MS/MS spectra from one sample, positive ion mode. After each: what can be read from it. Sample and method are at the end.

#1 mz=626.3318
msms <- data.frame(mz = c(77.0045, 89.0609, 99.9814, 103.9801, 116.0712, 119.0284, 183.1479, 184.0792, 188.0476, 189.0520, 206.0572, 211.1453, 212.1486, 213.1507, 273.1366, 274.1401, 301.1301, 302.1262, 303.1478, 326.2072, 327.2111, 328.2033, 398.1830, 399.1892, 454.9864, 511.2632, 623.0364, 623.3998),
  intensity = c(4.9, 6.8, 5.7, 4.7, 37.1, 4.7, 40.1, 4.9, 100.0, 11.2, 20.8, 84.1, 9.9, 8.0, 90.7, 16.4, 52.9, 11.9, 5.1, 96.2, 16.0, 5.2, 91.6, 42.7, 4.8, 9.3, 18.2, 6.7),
  ion = c(NA, NA, NA, NA, "C5H10NO2+", NA, NA, NA, "C11H8O3+•", NA, "C9H8N3O3+", "C11H19N2O2+", NA, NA, "C14H17N4O2+", NA, NA, NA, NA, "C16H28N3O4+", NA, "C19H26N3O2+", "C20H24N5O4+", NA, NA, NA, NA, NA))
Annotation?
C31H44N7O7+; most likely C31H43N7O7 as [M+H]+. No structure assigned. Likely class: Carboxylic acids and derivatives. Estimated probability 0.91. Eluted at 3.3 min.

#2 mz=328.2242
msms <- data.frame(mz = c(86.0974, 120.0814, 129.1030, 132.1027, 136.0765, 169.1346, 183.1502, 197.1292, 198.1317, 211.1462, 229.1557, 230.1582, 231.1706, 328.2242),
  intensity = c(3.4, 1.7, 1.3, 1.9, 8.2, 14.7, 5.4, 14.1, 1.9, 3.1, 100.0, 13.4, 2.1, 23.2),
  ion = c(NA, NA, NA, NA, "C8H10NO+ (loss of C8H20N2O3)", "C9H17N2O+ (loss of C7H13NO3)", "C10H19N2O+ (loss of C6H11NO3)", "C10H17N2O2+ (loss of C6H13NO2)", NA, NA, "C11H21N2O3+ (loss of C5H9NO)", NA, NA, "C16H30N3O4+ precursor"))
Which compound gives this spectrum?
C16H30N3O4+; most likely C16H29N3O4 as [M+H]+. No structure assigned. Estimated probability 0.98. Eluted at 2.3 min.
Ranked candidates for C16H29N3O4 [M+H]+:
Diprotin B, CC(C)CC(NC(=O)C1CCCN1C(=O)C(N)C(C)C)C(=O)O: 0.50
CCC(C)C(NC(=O)C1CCCN1C(=O)C(N)C(C)C)C(=O)O: 0.31
none of these: 0.19

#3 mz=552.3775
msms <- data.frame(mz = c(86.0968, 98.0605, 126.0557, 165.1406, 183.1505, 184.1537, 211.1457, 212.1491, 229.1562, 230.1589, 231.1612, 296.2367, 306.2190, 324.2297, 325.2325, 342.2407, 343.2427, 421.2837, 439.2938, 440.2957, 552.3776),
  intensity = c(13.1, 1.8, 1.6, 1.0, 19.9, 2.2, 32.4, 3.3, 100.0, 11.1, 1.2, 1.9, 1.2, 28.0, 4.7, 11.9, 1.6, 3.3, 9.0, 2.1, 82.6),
  ion = c("C5H12N+", NA, NA, NA, "C10H19N2O+", NA, "C11H19N2O2+", NA, "C11H21N2O3+", NA, NA, NA, NA, "C17H30N3O3+", NA, "C17H32N3O4+", NA, NA, NA, NA, "C28H50N5O6+ precursor"))
Best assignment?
C28H50N5O6+; most likely C28H49N5O6 as [M+H]+. No structure assigned. Likely class: Carboxylic acids and derivatives. Estimated probability 0.98. Eluted at 2.8 min.
Ranked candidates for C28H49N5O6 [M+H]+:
CC(C)CC(N)C(=O)N1CCCC1C(=O)NC(CC(C)C)C(=O)N1CCCC1C(=O)NC(CC(C)C)C(=O)O: 0.33
CCC(C)C(N)C(=O)N1CCCC1C(=O)NC(C(=O)N1CCCC1C(=O)NC(C(=O)O)C(C)CC)C(C)CC (in silico): 0.10
none of these: 0.57

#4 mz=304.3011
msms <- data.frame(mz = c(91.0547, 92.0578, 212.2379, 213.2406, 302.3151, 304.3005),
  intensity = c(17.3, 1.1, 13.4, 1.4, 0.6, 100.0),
  ion = c("C7H7+", NA, "C14H30N+ (loss of C7H8)", NA, NA, "C21H38N+ precursor"))
Best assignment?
Benzododecinium, CCCCCCCCCCCC[N+](C)(C)Cc1ccccc1 or a close isomer (C21H38N, [M]+). Likely class: Benzene and substituted derivatives. Estimated probability 0.96. Eluted at 4.3 min.
Ranked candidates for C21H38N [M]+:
Benzododecinium, CCCCCCCCCCCC[N+](C)(C)Cc1ccccc1: 0.48
none of these: 0.52

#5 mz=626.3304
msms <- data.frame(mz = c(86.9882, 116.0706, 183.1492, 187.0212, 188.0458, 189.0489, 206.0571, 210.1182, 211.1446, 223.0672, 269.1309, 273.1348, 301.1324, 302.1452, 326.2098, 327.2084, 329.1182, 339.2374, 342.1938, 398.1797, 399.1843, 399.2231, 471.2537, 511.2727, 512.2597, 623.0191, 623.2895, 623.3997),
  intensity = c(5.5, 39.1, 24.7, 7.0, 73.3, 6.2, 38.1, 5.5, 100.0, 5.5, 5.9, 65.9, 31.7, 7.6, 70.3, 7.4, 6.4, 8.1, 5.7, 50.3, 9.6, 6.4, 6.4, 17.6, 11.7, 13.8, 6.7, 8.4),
  ion = c(NA, "C5H10NO2+", "C10H19N2O+", NA, "C9H6N3O2+", NA, "C9H8N3O3+", NA, "C11H19N2O2+", "C5H11N4O6+", "C16H17N2O2+", NA, NA, "C11H20N5O5+", NA, "C20H27N2O2+", "C22H17O3+", NA, NA, "C15H24N7O6+", NA, "C18H31N4O6+", NA, NA, "C25H34N7O5+ (loss of C6H10O2)", NA, NA, NA))
What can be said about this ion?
C31H44N7O7+; most likely C31H43N7O7 as [M+H]+. No structure assigned. Estimated probability 0.93. Eluted at 3.3 min.

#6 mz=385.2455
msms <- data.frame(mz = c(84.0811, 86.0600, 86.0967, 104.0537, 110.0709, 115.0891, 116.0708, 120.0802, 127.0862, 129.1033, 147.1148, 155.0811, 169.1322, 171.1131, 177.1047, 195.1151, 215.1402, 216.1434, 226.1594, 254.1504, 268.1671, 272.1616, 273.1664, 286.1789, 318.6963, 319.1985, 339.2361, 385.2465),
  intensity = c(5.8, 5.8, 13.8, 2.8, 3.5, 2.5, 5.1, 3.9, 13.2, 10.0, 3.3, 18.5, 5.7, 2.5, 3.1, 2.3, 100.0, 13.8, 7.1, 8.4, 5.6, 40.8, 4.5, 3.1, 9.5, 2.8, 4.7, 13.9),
  ion = c("C5H10N+", "C4H8NO+", "C5H12N+", NA, NA, NA, "C5H10NO2+", NA, "C6H11N2O+", "C6H13N2O+", NA, "C7H11N2O2+", NA, NA, NA, NA, "C10H19N2O3+ (loss of C8H14N2O2)", NA, "C16H20N+ (loss of C2H13N3O5)", "C12H20N3O3+ (loss of C6H13NO2)", "C13H22N3O3+ (loss of C5H11NO2)", "C12H22N3O4+ (loss of C6H11NO)", NA, NA, NA, NA, NA, "C18H33N4O5+ precursor"))
Best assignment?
C18H33N4O5+; most likely C18H32N4O5 as [M+H]+. No structure assigned. Estimated probability 0.95. Eluted at 2.4 min.
Ranked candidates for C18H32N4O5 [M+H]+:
CCC(C)C(N)C(=O)NCC(=O)N1CCCC1C(=O)NC(C(=O)O)C(C)C (in silico): 0.11
CC(C)CC(N)C(=O)NCC(=O)N1CCCC1C(=O)NC(C(=O)O)C(C)C (in silico): 0.11
none of these: 0.78

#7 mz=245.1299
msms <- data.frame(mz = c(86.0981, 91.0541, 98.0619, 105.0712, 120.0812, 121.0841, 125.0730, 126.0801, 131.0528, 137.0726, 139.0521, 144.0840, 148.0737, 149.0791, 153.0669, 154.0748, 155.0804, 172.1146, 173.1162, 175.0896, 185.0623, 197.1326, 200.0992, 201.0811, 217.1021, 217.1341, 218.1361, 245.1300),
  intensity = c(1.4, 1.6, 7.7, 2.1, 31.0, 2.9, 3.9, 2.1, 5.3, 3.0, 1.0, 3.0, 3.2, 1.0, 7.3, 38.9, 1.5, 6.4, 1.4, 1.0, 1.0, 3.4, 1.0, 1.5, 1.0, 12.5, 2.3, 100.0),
  ion = c(NA, "C7H7+ (loss of C7H10N2O2)", NA, "C8H9+ (loss of C6H8N2O2)", "C8H10N+ (loss of C6H7NO2)", NA, NA, NA, NA, "C7H9N2O+ (loss of C7H8O)", NA, NA, NA, NA, "C7H9N2O2+ (loss of C7H8)", "C7H10N2O2+•", NA, NA, NA, NA, NA, NA, NA, NA, NA, "C13H17N2O+ (loss of CO)", NA, "C14H17N2O2+ precursor"))
What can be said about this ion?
The ion is C14H17N2O2+. Likely class: Carboxylic acids and derivatives. May be an in-source fragment. Estimated probability 1.00. Eluted at 2.6 min.

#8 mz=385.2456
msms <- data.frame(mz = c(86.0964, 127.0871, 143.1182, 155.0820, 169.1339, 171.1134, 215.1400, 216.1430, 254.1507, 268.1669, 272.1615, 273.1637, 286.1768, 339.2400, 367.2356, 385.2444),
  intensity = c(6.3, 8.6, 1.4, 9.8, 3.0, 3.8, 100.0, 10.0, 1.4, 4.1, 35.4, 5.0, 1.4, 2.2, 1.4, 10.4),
  ion = c("C5H12N+", "C6H11N2O+", NA, "C7H11N2O2+", NA, NA, "C10H19N2O3+ (loss of C8H14N2O2)", NA, NA, "C13H22N3O3+ (loss of C5H11NO2)", "C12H22N3O4+ (loss of C6H11NO)", NA, NA, NA, NA, "C18H33N4O5+ precursor"))
What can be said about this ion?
C18H33N4O5+; most likely C18H32N4O5 as [M+H]+. No structure assigned. Estimated probability 0.99. Eluted at 2.4 min.
Ranked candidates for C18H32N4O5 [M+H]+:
CCC(C)C(N)C(=O)NCC(=O)N1CCCC1C(=O)NC(C(=O)O)C(C)C (in silico): 0.11
CC(C)CC(N)C(=O)NCC(=O)N1CCCC1C(=O)NC(C(=O)O)C(C)C (in silico): 0.11
none of these: 0.78

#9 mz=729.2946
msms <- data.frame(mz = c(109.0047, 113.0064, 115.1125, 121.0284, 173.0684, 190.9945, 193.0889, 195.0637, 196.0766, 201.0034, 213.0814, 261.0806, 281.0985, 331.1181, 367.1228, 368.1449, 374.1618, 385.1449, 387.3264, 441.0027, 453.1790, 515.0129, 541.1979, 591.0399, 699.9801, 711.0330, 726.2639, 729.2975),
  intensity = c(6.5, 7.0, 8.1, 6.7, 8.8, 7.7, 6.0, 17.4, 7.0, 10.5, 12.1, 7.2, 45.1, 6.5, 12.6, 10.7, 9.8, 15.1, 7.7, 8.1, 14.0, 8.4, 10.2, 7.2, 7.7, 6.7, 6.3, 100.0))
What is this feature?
No annotation. Eluted at 3.8 min.

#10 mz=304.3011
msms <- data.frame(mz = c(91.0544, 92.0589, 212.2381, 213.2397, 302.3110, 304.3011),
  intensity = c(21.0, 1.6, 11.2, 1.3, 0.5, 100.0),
  ion = c("C7H7+", NA, "C14H30N+ (loss of C7H8)", NA, NA, "C21H38N+ precursor"))
What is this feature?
Benzododecinium, CCCCCCCCCCCC[N+](C)(C)Cc1ccccc1 or a close isomer (C21H38N, [M]+). Estimated probability 0.94. Eluted at 4.3 min.
Ranked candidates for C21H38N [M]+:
Benzododecinium, CCCCCCCCCCCC[N+](C)(C)Cc1ccccc1: 0.47
none of these: 0.53

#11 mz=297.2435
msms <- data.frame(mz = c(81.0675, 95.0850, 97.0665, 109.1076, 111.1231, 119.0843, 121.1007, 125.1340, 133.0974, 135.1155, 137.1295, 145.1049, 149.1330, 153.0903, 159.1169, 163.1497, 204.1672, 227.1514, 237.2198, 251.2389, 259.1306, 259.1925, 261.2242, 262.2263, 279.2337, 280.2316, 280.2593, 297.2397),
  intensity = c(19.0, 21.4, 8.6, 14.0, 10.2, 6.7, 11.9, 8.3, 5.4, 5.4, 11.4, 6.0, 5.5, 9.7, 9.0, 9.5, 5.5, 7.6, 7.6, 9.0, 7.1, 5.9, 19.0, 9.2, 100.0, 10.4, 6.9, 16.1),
  ion = c(NA, "C7H11+", NA, NA, NA, NA, "C9H13+ (loss of C9H20O3)", "C9H17+ (loss of C9H16O3)", NA, NA, NA, NA, "C11H17+ (loss of C7H16O3)", "C9H13O2+ (loss of C9H20O)", "C12H15+ (loss of C6H18O3)", "C12H19+ (loss of C6H14O3)", NA, NA, NA, "C17H31O+ (loss of CH2O2)", NA, NA, NA, NA, "C18H31O2+ (loss of H2O)", NA, NA, NA))
What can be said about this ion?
The ion is C18H33O3+. Estimated probability 1.00. Eluted at 4.0 min.

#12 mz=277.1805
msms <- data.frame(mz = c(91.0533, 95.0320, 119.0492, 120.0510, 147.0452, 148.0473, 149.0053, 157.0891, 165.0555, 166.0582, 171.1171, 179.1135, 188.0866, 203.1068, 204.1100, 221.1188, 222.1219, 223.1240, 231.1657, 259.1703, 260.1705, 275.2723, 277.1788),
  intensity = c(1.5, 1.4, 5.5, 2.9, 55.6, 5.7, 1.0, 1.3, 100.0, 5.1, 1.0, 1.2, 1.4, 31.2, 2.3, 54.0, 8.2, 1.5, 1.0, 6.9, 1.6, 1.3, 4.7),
  ion = c(NA, NA, "C8H7O+ (loss of C9H18O2)", NA, "C9H7O2+ (loss of C8H18O)", NA, NA, NA, "C9H9O3+ (loss of C8H16)", NA, NA, NA, NA, "C13H15O2+ (loss of C4H10O)", NA, "C13H17O3+ (loss of C4H8)", NA, NA, NA, "C17H23O2+ (loss of H2O)", NA, NA, "C17H25O3+ precursor"))
Annotation?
The ion is C17H25O3+. Estimated probability 1.00. Eluted at 4.4 min.

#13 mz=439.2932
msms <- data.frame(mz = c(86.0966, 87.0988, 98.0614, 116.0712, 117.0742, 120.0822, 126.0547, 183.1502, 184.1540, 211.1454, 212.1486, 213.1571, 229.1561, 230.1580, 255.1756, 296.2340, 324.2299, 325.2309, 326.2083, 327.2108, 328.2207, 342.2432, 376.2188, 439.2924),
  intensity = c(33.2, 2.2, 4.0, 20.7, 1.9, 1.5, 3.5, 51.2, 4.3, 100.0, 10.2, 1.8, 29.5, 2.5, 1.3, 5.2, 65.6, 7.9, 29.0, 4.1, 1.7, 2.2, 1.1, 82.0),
  ion = c("C5H12N+", NA, "C5H8NO+", "C5H10NO2+", NA, NA, NA, "C10H19N2O+", NA, "C11H19N2O2+", NA, NA, "C11H21N2O3+", NA, NA, "C16H30N3O2+ (loss of C6H9NO3)", "C17H30N3O3+ (loss of C5H9NO2)", NA, "C16H28N3O4+ (loss of C6H11NO)", NA, NA, NA, NA, "C22H39N4O5+ precursor"))
What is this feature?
C22H39N4O5+; most likely C22H38N4O5 as [M+H]+. No structure assigned. Estimated probability 0.99. Eluted at 2.6 min.
Ranked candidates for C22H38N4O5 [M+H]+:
CC(C)CC(N)C(=O)N1CCCC1C(=O)NC(CC(C)C)C(=O)N1CCCC1C(=O)O (in silico): 0.07
CCC(C)C(N)C(=O)N1CCCC1C(=O)NC(CC(C)C)C(=O)N1CCCC1C(=O)O (in silico): 0.04
CCC(C)C(NC(=O)C1CCCN1C(=O)C(N)CC(C)C)C(=O)N1CCCC1C(=O)O (in silico): 0.03
none of these: 0.86

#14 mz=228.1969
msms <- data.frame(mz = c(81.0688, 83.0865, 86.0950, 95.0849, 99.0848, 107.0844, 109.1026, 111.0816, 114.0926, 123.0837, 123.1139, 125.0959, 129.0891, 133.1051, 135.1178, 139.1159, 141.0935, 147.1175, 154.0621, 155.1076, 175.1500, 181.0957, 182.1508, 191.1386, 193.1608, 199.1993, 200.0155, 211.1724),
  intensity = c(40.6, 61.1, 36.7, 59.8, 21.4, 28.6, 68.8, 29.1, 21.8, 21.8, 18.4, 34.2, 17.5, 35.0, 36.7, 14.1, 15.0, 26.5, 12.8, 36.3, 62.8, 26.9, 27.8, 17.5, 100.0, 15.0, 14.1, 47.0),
  ion = c(NA, "C6H11+ (loss of C7H15NO2)", NA, "C7H11+ (loss of C6H15NO2)", NA, NA, "C8H13+ (loss of C5H13NO2)", "C7H11O+ (loss of C6H15NO)", NA, NA, NA, "C8H13O+ (loss of C5H13NO)", NA, NA, "C10H15+ (loss of C3H11NO2)", NA, NA, "C11H15+ (loss of C2H11NO2)", NA, "C9H15O2+ (loss of C4H11N)", "C13H19+ (loss of 2 H2O + NH3)", NA, NA, NA, "C13H21O+ (loss of H2O + NH3)", NA, NA, NA))
What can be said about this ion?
The ion is C13H26NO2+. Estimated probability 0.99. Eluted at 3.2 min.

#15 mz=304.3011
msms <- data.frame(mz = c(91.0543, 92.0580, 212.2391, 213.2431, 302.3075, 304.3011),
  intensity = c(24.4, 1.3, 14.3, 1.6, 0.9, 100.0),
  ion = c("C7H7+", NA, "C14H30N+ (loss of C7H8)", NA, NA, "C21H38N+ precursor"))
Annotation?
Benzododecinium, CCCCCCCCCCCC[N+](C)(C)Cc1ccccc1 or a close isomer (C21H38N, [M]+). Likely class: Benzene and substituted derivatives. Estimated probability 0.94. Eluted at 4.3 min.
Ranked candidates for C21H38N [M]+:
Benzododecinium, CCCCCCCCCCCC[N+](C)(C)Cc1ccccc1: 0.47
none of these: 0.53

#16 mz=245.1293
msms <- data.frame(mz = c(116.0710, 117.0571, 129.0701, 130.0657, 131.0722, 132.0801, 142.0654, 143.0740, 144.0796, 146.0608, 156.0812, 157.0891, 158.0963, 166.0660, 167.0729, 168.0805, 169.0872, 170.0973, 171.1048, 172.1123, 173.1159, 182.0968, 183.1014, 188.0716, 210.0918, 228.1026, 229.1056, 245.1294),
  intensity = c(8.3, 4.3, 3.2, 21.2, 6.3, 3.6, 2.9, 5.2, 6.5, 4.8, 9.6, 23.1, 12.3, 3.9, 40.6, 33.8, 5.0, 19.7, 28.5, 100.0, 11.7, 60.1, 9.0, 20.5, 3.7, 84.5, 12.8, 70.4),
  ion = c("C5H10NO2+ (loss of C9H7N)", NA, NA, "C9H8N+ (loss of C5H9NO2)", NA, NA, NA, NA, NA, "C9H8NO+ (loss of C5H9NO)", "C11H10N+ (loss of C3H7NO2)", "C11H11N+•", "C11H12N+ (loss of C3H5NO2)", NA, "C12H9N+•", "C12H10N+ (loss of C2H7NO2)", NA, "C12H12N+ (loss of C2H5NO2)", "C12H13N+•", "C12H14N+ (loss of C2H3NO2)", NA, "C13H12N+ (loss of CH5NO2)", NA, "C11H10NO2+ (loss of C3H7N)", NA, "C14H14NO2+ (loss of NH3)", NA, "C14H17N2O2+ precursor"))
Best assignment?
The ion is C14H17N2O2+. Estimated probability 1.00. Eluted at 2.4 min.

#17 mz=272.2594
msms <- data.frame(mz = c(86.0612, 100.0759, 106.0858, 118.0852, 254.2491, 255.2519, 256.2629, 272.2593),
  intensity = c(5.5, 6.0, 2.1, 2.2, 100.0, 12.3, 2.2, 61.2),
  ion = c("C4H8NO+ (loss of C12H26O)", "C5H10NO+ (loss of C11H24O)", NA, NA, "C16H32NO+ (loss of H2O)", NA, NA, "C16H34NO2+ precursor"))
Annotation?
C16H34NO2+; most likely C16H33NO2 as [M+H]+. No structure assigned. Estimated probability 0.81. Eluted at 3.5 min.
Ranked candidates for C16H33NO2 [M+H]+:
CCCCCCCCCCCCN1CCOC(O)C1 (in silico): 0.11
none of these: 0.89

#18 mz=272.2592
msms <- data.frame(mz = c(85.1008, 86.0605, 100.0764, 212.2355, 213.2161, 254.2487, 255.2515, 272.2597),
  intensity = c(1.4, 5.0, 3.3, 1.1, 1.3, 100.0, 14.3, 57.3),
  ion = c(NA, "C4H8NO+ (loss of C12H26O)", NA, NA, NA, "C16H32NO+ (loss of H2O)", NA, "C16H34NO2+ precursor"))
Which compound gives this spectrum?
C16H34NO2+; most likely C16H33NO2 as [M+H]+. No structure assigned. Estimated probability 0.81. Eluted at 3.5 min.
Ranked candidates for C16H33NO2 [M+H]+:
CCCCCCCCCCCCN1CCOC(O)C1 (in silico): 0.11
none of these: 0.89

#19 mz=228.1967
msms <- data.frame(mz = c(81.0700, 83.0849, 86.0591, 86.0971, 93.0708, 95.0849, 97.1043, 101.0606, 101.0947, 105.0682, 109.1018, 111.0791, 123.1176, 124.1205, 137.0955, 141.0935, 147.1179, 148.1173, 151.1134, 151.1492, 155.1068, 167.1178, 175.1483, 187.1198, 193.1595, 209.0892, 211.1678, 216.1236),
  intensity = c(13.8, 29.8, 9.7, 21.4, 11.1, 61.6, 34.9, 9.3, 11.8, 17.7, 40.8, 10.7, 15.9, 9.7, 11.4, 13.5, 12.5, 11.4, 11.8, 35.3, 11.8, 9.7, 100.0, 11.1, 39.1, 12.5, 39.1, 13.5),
  ion = c("C6H9+ (loss of C7H17NO2)", "C6H11+ (loss of C7H15NO2)", "C4H8NO+ (loss of C9H18O)", "C5H12N+ (loss of C8H14O2)", "C7H9+ (loss of C6H17NO2)", "C7H11+ (loss of C6H15NO2)", NA, "C5H9O2+ (loss of C8H17N)", NA, NA, "C8H13+ (loss of C5H13NO2)", NA, "C9H15+ (loss of C4H11NO2)", NA, NA, NA, "C11H15+ (loss of C2H11NO2)", NA, "C10H15O+ (loss of C3H11NO)", "C11H19+ (loss of C2H7NO2)", "C9H15O2+ (loss of C4H11N)", NA, "C13H19+ (loss of 2 H2O + NH3)", NA, "C13H21O+ (loss of H2O + NH3)", NA, NA, NA))
Annotation?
The ion is C13H26NO2+. Estimated probability 0.99. Eluted at 3.3 min.

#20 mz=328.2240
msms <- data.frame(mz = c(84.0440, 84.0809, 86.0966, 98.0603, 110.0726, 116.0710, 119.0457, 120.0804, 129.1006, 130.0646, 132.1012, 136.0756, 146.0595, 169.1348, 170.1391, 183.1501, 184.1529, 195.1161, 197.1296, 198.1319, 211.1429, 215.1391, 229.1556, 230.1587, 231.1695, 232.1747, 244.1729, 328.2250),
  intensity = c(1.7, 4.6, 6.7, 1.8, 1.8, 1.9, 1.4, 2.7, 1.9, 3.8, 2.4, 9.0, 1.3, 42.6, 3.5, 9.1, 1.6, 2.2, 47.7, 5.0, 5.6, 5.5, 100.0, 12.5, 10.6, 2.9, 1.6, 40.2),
  ion = c(NA, "C5H10N+", "C5H12N+", NA, NA, NA, NA, NA, NA, NA, NA, "C8H10NO+ (loss of C8H20N2O3)", NA, "C9H17N2O+ (loss of C7H13NO3)", NA, "C10H19N2O+ (loss of C6H11NO3)", NA, NA, "C10H17N2O2+ (loss of C6H13NO2)", NA, NA, "C10H19N2O3+ (loss of C6H11NO)", "C11H21N2O3+ (loss of C5H9NO)", NA, "C11H23N2O3+ (loss of C5H7NO)", NA, NA, "C16H30N3O4+ precursor"))
What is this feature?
C16H30N3O4+; most likely C16H29N3O4 as [M+H]+. No structure assigned. Estimated probability 0.98. Eluted at 2.3 min.
Ranked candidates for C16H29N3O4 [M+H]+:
Diprotin B, CC(C)CC(NC(=O)C1CCCN1C(=O)C(N)C(C)C)C(=O)O: 0.44
CCC(C)C(NC(=O)C1CCCN1C(=O)C(N)C(C)C)C(=O)O: 0.30
none of these: 0.26

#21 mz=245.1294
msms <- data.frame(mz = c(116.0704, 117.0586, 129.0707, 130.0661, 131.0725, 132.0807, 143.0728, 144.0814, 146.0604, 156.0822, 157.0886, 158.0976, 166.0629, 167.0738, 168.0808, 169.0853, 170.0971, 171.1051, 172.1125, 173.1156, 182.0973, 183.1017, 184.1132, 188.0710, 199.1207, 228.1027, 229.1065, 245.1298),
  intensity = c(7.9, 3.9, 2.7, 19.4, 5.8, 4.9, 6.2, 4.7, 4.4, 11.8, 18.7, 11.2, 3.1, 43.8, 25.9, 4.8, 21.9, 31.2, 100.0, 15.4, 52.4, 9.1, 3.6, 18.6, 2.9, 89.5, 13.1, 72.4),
  ion = c("C5H10NO2+ (loss of C9H7N)", NA, NA, "C9H8N+ (loss of C5H9NO2)", NA, "C9H10N+ (loss of C5H7NO2)", NA, "C10H10N+ (loss of C4H7NO2)", "C9H8NO+ (loss of C5H9NO)", "C11H10N+ (loss of C3H7NO2)", "C11H11N+•", "C11H12N+ (loss of C3H5NO2)", NA, "C12H9N+•", "C12H10N+ (loss of C2H7NO2)", NA, "C12H12N+ (loss of C2H5NO2)", "C12H13N+•", "C12H14N+ (loss of C2H3NO2)", NA, "C13H12N+ (loss of CH5NO2)", NA, NA, "C11H10NO2+ (loss of C3H7N)", NA, "C14H14NO2+ (loss of NH3)", NA, "C14H17N2O2+ precursor"))
Best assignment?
The ion is C14H17N2O2+. Estimated probability 1.00. Eluted at 2.4 min.

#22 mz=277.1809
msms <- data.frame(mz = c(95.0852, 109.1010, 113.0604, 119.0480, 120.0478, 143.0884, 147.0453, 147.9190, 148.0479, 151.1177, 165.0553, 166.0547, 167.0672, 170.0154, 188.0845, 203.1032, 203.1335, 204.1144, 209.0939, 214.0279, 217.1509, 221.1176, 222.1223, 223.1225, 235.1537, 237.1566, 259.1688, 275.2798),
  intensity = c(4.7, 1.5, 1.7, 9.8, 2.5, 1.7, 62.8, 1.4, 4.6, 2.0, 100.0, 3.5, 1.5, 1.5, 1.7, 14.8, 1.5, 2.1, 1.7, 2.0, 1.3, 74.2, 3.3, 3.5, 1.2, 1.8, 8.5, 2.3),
  ion = c("C7H11+ (loss of C10H14O3)", NA, NA, NA, NA, NA, "C9H7O2+ (loss of C8H18O)", NA, NA, NA, "C9H9O3+ (loss of C8H16)", NA, NA, NA, NA, NA, NA, NA, NA, NA, NA, "C13H17O3+ (loss of C4H8)", NA, NA, NA, NA, "C17H23O2+ (loss of H2O)", NA))
Which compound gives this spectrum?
The ion is C17H25O3+. Estimated probability 1.00. Eluted at 4.4 min.

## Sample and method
Source given for the study: Homo sapiens
Acquired on: maXis
Preparation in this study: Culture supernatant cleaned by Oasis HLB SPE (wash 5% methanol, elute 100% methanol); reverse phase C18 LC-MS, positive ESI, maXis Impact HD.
Extract: SPE, 100% methanol elution
Medium: brain heart infusion broth
Setting: aerobic
Method: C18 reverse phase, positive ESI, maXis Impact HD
Material: culture supernatant
Strain: Lactobacillus crispatus EX533959VC07
Study: HMP cultures full set
Keywords: bacteria, cultures, gut
Repository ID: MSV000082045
